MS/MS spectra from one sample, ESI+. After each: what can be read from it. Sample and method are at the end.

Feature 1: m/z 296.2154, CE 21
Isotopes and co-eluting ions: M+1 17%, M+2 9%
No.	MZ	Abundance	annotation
1	125.1072	22	C7H13N2+
2	207.1855	45	C13H23N2+
3	296.2154	100	C16H30N3S+ precursor
ID: Best formula C16H29N3S as [M+H]+; not identified further. tR 15.7 min.

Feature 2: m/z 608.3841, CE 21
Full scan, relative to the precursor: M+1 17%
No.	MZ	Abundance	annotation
1	87.0439	5	C4H7O2+
2	89.0597	41	C4H9O2+ from *CCOCCO
3	126.0594	2
4	131.0702	5	C6H11O3+
5	133.0859	37	C6H13O3+ from *CCOCCOCCO
6	175.0970	2	C8H15O4+
7	177.1121	14	C8H17O4+ from *CCOCCOCCOCCO
8	200.8192	2
9	318.7220	2
10	372.8460	2
11	386.9106	2
12	495.2624	2
13	496.2698	5
14	552.3321	3
15	591.3580	18	C26H55O14+
16	608.3851	100	C26H58NO14+ precursor
ID: HO-PEG13-OH, OCCOCCOCCOCCOCCOCCOCCOCCOCCOCCOCCOCCOCCO; C26H54O14, [M+NH4]+. No standard was run. Estimated probability 0.94. tR 21.9 min.
Structure candidates for C26H54O14 [M+NH4]+, most likely first: HO-PEG13-OH, OCCOCCOCCOCCOCCOCCOCCOCCOCCOCCOCCOCCOCCO, p=94%; none of these, p=6%

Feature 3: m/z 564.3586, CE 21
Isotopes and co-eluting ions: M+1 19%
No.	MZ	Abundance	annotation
1	62.0845	2
2	71.0238	1
3	83.9499	1
4	87.0441	3	C4H7O2+
5	89.0597	42	C4H9O2+
6	99.9898	2
7	110.8948	2
8	112.9526	1
9	121.0489	1
10	133.0859	44	C6H13O3+
11	177.1122	19	C8H17O4+
12	221.1385	4	C10H21O5+
13	239.1531	2
14	265.1657	2
15	309.1906	2	C14H29O7+
16	353.2152	2
17	547.3313	20	C24H51O13+
18	564.3589	100	C24H54NO13+ precursor
ID: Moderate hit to dodecaethylene glycol, OCCOCCOCCOCCOCCOCCOCCOCCOCCOCCOCCOCCO; C24H50O13 as [M+NH4]+. The formula is firmer than the structure. tR 21.9 min.

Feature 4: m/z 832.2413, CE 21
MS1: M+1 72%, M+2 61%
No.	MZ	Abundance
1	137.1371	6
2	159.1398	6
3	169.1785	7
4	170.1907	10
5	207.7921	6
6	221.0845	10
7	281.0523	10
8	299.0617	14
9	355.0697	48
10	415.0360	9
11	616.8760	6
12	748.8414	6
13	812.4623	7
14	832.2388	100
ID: Unassigned. tR 16.4 min.

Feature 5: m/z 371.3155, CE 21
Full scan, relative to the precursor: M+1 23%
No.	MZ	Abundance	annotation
1	71.0855	12	C5H11+
2	74.1094	8
3	85.1093	8
4	95.9835	8
5	111.0441	33	C6H7O2+
6	129.0546	100	C6H9O3+
7	147.0651	40	C6H11O4+
8	241.1793	13	C14H25O3+
9	259.1903	20	C14H27O4+
10	332.9183	9
11	355.0699	11
12	371.3165	22	C22H43O4+ precursor
ID: Ion C22H43O4+, likely [M+H]+ of C22H42O4; structure open. Estimated probability 0.93. tR 16.4 min.
Structure candidates for C22H42O4 [M+H]+, most likely first: Di(2-ethylhexyl) adipate, CCCCC(CC)COC(=O)CCCCC(=O)OCC(CC)CCCC, p=30%; bis(2,2,4-trimethylpentyl) hexanedioate, CC(C)CC(C)(C)COC(=O)CCCCC(=O)OCC(C)(C)CC(C)C, p=5%; Dioctyl adipate, CCCCCCCCOC(=O)CCCCC(=O)OCCCCCCCC, p=4%; none of these, p=61%

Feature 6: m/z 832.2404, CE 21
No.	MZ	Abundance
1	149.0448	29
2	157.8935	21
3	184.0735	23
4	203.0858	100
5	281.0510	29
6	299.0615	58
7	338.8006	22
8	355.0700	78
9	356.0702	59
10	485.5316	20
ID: Not annotated. tR 22.5 min.

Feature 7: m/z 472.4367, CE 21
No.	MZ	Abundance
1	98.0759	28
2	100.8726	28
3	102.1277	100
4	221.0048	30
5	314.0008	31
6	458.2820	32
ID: Unassigned. tR 20.3 min.

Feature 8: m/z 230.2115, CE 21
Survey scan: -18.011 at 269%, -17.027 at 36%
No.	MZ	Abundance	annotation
1	120.8364	24
2	179.8378	25
3	198.1855	100	C12H24NO+
4	212.2010	90	C13H26NO+
5	216.2085	23
6	230.2118	75	C13H28NO2+ precursor
ID: Ion C13H28NO2+, likely [M+H]+ of C13H27NO2; structure open. Estimated probability 0.85. tR 23.2 min.

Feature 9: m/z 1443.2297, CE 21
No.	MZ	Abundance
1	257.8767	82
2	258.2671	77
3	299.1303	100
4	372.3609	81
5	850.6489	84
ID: No annotation. tR 17.1 min.

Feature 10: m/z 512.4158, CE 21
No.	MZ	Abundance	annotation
1	57.9358	10
2	67.0439	8
3	70.9164	8
4	82.9581	9
5	87.0442	15	C4H7O2+
6	89.0596	46	C4H9O2+
7	133.0858	50	C6H13O3+
8	146.9423	8
9	158.9640	10
10	177.1122	20	C8H17O4+
11	256.2630	9	C16H34NO+
12	327.2019	45	C14H31O8+
13	512.4164	100	C26H58NO8+ precursor
ID: Ion C26H58NO8+, likely [M+NH4]+ of C26H54O8; structure open. Class: Organooxygen compounds. Estimated probability 0.92. tR 26.8 min.
Structure candidates for C26H54O8 [M+NH4]+, most likely first: Dodecylheptaglycol, CCCCCCCCCCCCOCCOCCOCCOCCOCCOCCOCCO, p=30%; CCCCCCCCCCC(C)OCCOCCOCCOCCOCCOCCOCCO (in silico), p=5%; none of these, p=65%

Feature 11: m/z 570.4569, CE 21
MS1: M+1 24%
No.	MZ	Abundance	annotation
1	71.0856	4	C5H11+
2	89.0597	37	C4H9O2+
3	132.9663	3
4	133.0857	34	C6H13O3+
5	143.1552	4
6	177.1123	13	C8H17O4+
7	371.2275	34	C16H35O9+
8	404.2505	4
9	487.9530	4
10	553.4330	6
11	570.4570	100	C29H64NO9+ precursor
ID: Ion C29H64NO9+, likely [M+NH4]+ of C29H60O9; structure open. Estimated probability 0.92. tR 26.8 min.
Structure candidates for C29H60O9 [M+NH4]+, most likely first: CCCCCCCCCCCC(C)OCCOCCOCCOCCOCCOCCOCCOCCO, p=26%; CCCCCCCCCCCCCOCCOCCOCCOCCOCCOCCOCCOCCO, p=14%; CCCCCCCCCCC(CC)OCCOCCOCCOCCOCCOCCOCCOCCO (in silico), p=4%; CCCCCCC(CCCCCC)OCCOCCOCCOCCOCCOCCOCCOCCO (in silico), p=3%; none of these, p=53%

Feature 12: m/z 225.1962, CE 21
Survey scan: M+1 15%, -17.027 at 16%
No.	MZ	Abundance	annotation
1	88.1123	1	C5H14N+
2	93.9903	1
3	100.1121	5	C6H14N+
4	102.1276	6	C6H16N+
5	148.9893	1
6	207.1853	1	C13H23N2+
7	225.1960	100	C13H25N2O+ precursor
ID: Composition C13H25N2O+; not identified further. Estimated probability 0.99. tR 20.5 min.

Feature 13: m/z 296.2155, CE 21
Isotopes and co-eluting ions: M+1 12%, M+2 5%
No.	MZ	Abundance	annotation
1	83.0858	1
2	125.1073	22	C7H13N2+
3	207.1855	45	C13H23N2+
4	296.2154	100	C16H30N3S+ precursor
ID: Ion C16H30N3S+; neutral C16H29N3S, RDBE 4; structure open. tR 18.9 min.

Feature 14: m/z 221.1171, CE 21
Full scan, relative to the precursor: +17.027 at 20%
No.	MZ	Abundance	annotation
1	57.0698	2	C4H9+
2	89.9067	2
3	90.9765	5
4	96.9578	2
5	161.0959	3	C11H13O+
6	165.0544	8	C9H9O3+
7	193.1223	6	C12H17O2+
8	198.2499	2
9	202.0681	2
10	221.1169	100	C13H17O3+ precursor
ID: Composition C13H17O3+; not identified further. Estimated probability 0.95. tR 26.5 min.
Structure candidates for C13H16O3 [M+H]+, most likely first: CC(C)CC12C=CC(C1)C1C(=O)OC(=O)C12, p=14%; none of these, p=86%

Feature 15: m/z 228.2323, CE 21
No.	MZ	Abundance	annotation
1	103.9784	3
2	168.1745	15	C11H22N+
3	202.9145	3
4	228.2323	100	C14H30NO+ precursor
ID: Composition C14H30NO+; not identified further. Estimated probability 0.91. tR 20.1 min.

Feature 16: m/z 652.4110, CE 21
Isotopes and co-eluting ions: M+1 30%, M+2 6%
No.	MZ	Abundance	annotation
1	70.9735	2
2	70.9988	2
3	87.0440	6	C4H7O2+
4	88.1120	17
5	89.0597	33	C4H9O2+
6	131.0700	3	C6H11O3+
7	133.0859	31	C6H13O3+
8	175.0960	2	C8H15O4+
9	177.1119	11	C8H17O4+
10	260.0202	2
11	356.1431	2
12	385.7805	2
13	532.9569	2
14	593.5948	2
15	635.3841	12	C28H59O15+
16	652.4108	100	C28H62NO15+ precursor
ID: Composition C28H62NO15+; not identified further. Estimated probability 1.00. tR 21.9 min.

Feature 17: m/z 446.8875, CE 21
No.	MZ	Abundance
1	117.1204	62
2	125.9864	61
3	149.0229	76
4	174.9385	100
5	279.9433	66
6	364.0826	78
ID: No annotation. tR 17.1 min.

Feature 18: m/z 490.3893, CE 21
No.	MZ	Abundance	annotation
1	100.0050	32
2	100.1121	100	C6H14N+
3	102.1279	33	C6H16N+
4	386.3045	30	C25H40NO2+
5	430.6981	29
ID: Composition C30H52NO4+; not identified further. Estimated probability 0.90. tR 18.7 min.

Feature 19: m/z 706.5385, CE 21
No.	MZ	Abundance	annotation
1	78.0458	37
2	111.0251	29
3	119.1236	30
4	184.0733	100	C5H15NO4P+
5	221.8483	38
6	232.1645	34
7	236.9935	34
8	624.8657	40
9	706.5339	39	C38H77NO8P+ precursor
ID: Fragments are those of a phosphatidylcholine. Mass fits PC 30:0, C38H76NO8P, as [M+H]+. tR 22.5 min.

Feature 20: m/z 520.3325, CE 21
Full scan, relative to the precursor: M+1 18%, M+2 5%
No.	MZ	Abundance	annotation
1	66.9539	2
2	87.0441	3	C4H7O2+
3	89.0597	46	C4H9O2+
4	91.0753	2
5	103.8786	2
6	131.0702	3	C6H11O3+
7	133.0860	47	C6H13O3+
8	172.0484	2
9	177.1123	17	C8H17O4+
10	199.8860	2
11	221.1387	4	C10H21O5+
12	270.9747	2
13	386.4269	2
14	456.1861	2
15	459.2789	2
16	503.3055	33	C22H47O12+
17	503.3496	2
18	520.3329	100	C22H50NO12+ precursor
ID: Formula C22H46O12, ion [M+NH4]+. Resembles undecaethylene glycol (OCCOCCOCCOCCOCCOCCOCCOCCOCCOCCOCCO) but not peak for peak; possibly an isomer. tR 21.9 min.

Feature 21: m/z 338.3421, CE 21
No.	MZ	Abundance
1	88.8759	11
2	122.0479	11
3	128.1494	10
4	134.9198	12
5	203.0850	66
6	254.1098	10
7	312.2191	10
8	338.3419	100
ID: Unassigned. tR 23.3 min.

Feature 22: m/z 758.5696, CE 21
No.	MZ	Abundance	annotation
1	149.0449	21	C5H9O5+
2	184.0732	63	C5H15NO4P+
3	221.0844	21	C15H11NO+•
4	225.0425	10
5	230.2622	6
6	239.0950	15	C15H13NO2+•
7	281.0509	43
8	299.0618	79
9	300.0633	9
10	341.0185	17
11	355.0697	34
12	356.0717	8
13	359.0289	58
14	360.0309	8
15	415.0354	34
16	416.0383	8
17	429.0871	32
18	430.0881	10
19	503.1081	36
20	504.1084	12
21	724.3038	7
22	758.5676	100	C42H81NO8P+ precursor
ID: [M+H]+ of PC 34:2, C42H80NO8P (rule-based lipid annotation). tR 22.4 min.

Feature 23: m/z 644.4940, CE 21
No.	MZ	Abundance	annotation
1	89.0598	23	C4H9O2+
2	105.9137	10
3	133.0861	35	C6H13O3+
4	177.1124	10	C8H17O4+
5	202.8537	10
6	212.2371	10	C14H30N+
7	445.4714	11
8	644.4944	100	C32H70NO11+ precursor
ID: Composition C32H70NO11+; not identified further. Estimated probability 0.99. tR 26.8 min.

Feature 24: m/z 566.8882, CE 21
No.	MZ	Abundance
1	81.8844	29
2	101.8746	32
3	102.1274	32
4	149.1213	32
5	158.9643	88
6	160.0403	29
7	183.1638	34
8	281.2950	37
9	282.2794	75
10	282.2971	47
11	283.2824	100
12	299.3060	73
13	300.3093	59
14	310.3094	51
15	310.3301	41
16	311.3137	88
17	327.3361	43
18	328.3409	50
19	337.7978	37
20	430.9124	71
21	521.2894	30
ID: Unassigned. tR 15.7 min.

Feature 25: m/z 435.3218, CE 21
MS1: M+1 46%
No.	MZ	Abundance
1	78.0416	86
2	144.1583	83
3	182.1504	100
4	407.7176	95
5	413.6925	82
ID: Unknown. tR 22.8 min.

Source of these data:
Source: Homo sapiens; human cytomegalovirus
Mass spectrometer: Thermo Orbitrap Exploris 240
Study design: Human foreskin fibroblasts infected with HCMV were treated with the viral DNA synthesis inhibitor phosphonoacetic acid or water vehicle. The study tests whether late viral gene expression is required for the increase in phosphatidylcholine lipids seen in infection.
Method: positive mode, reversed phase C18
Strain: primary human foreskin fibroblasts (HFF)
Treatment: HCMV infection with vehicle (water)
Material: cultured primary fibroblast cells
Time: 72 hours post infection
Study: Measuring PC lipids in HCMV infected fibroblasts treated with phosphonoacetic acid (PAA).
